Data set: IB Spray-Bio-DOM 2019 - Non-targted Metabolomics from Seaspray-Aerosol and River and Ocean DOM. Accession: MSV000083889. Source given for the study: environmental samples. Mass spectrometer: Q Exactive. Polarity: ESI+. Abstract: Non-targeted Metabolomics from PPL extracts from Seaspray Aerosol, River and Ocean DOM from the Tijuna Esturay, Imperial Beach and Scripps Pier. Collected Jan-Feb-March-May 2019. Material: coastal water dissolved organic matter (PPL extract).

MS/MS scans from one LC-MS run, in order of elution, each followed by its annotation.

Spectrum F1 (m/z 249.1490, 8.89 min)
strong (>30%): 95.0857 [C7H11+] 107.0857 [C8H11+] 119.0857 [C9H11+] 121.1013 [C9H13+] 133.1014 147.1170 [C11H15+] 161.1327 [C12H17+] 163.1483 [C12H19+] 175.1484 [C13H19+] 189.1278 [C13H17O+] 189.1640 203.1436 [C14H19O+] 203.1798 231.1021 231.1385 [C15H19O2+] 231.1749 249.1495 [precursor]
medium (5-30%): 105.0700 [C8H9+] 171.1170 [C13H15+] 213.1641 217.1224 [C14H17O2+] 221.1904
Composition C15H21O3+; not identified further.

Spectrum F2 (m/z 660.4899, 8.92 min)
strong (>30%): 103.0756 [C5H11O2+] 117.0912 [C6H13O2+] 131.0706 [C6H11O3+] 175.1333 [C9H19O3+]
medium (5-30%): 83.0858 [C6H11+] 87.0443 [C4H7O2+] 89.0599 [C4H9O2+] 99.0808 [C6H11O+] 101.0600 [C5H9O2+] 101.0964 [C6H13O+] 103.0389 [C4H7O3+] 115.0757 [C6H11O2+] 117.0551 [C5H9O3+] 125.0966 [C8H13O+] 133.0862 145.0863 [C7H13O3+] 157.1228 [C9H17O2+] 161.1178 [C8H17O3+] 219.1594 [C11H23O4+] 233.1747 [C12H25O4+]
weak (<5%): 97.0651 [C6H9O+] 97.1014 [C7H13+]
Ion C32H70NO12+, likely [M+NH4]+ of C32H66O12; structure open.
Possible structures for C32H66O12 [M+NH4]+ (probability): CC(O)COC(C)COC(C)COC(C)COC(C)COC(C)COC(C)COC(C)COC(C)COC(C)COCCO (in silico) (0.08); CC(CO)OCC(C)OCC(C)OCC(C)OCC(C)OCC(C)OCC(C)OCC(C)OCC(C)OCC(C)OCCO (in silico) (0.06); CCOCC(O)COC(C)COC(C)COC(C)COC(C)COC(C)COC(C)COC(C)COC(C)COC(C)CO (0.04); something else (0.82)

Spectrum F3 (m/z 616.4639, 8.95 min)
strong (>30%): 117.0912 [C6H13O2+] 175.1332 [C9H19O3+]
medium (5-30%): 115.0756 [C6H11O2+] 233.1752 [C12H25O4+]
weak (<5%): 99.0806 [C6H11O+] 101.0963 [C6H13O+] 291.2171
[M+NH4]+ of C30H62O11: PPG (10), CC(O)COC(C)COC(C)COC(C)COC(C)COC(C)COC(C)COC(C)COC(C)COC(C)CO, or an isomer much like it. Class: Organooxygen compounds.
Possible structures for C30H62O11 [M+NH4]+ (probability): PPG (10), CC(O)COC(C)COC(C)COC(C)COC(C)COC(C)COC(C)COC(C)COC(C)COC(C)CO (0.48); CC(O)COC(C)COC(C)COC(C)COC(C)COCC(C)OCC(C)OCC(C)OCC(C)OCC(C)O (0.10); something else (0.42)

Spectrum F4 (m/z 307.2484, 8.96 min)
strong (>30%): 81.0701 [C6H9+] 95.0857 [C7H11+] 107.0857 [C8H11+] 109.1014 [C8H13+] 115.1119 [C7H15O+] 117.0912 [C6H13O2+] 121.1013 [C9H13+] 173.1540 [C10H21O2+] 275.2012 289.1804
medium (5-30%): 93.0700 [C7H9+] 105.0700 [C8H9+] 119.0857 [C9H11+] 123.1169 [C9H15+] 133.1014 135.1169 [C10H15+] 145.1013 [C11H13+] 147.1170 [C11H15+] 159.1171 [C12H15+] 261.1855 271.1698 289.2167
Ion C16H35O5+, likely [M+H]+ of C16H34O5; structure open.
Possible structures for C16H34O5 [M+H]+ (probability): CCCCOCC(C)OCC(C)OCC(C)OCC(C)O (0.23); 2-[2-[2-(2-butoxypropoxy)propoxy]propoxy]propan-1-ol, CCCCOC(C)COC(C)COC(C)COC(C)CO (0.07); something else (0.70)

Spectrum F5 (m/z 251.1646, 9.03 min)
strong (>30%): 81.0701 [C6H9+] 93.0700 [C7H9+] 95.0856 [C7H11+] 107.0856 [C8H11+] 109.1013 [C8H13+] 119.0857 [C9H11+] 121.1013 [C9H13+] 131.0856 [C10H11+] 145.1013 [C11H13+] 159.1169 [C12H15+] 163.1483 [C12H19+] 173.1327 [C13H17+] 177.1276 [C12H17O+] 187.1483 [C14H19+] 191.1068 [C12H15O2+] 191.1432 [C13H19O+] 201.1276 [C14H17O+] 205.1590 [C14H21O+] 219.1381 [C14H19O2+] 233.1539 [C15H21O2+] 233.1904 251.1649 [precursor]
Ion C15H23O3+, likely [M+H]+ of C15H22O3; structure open.
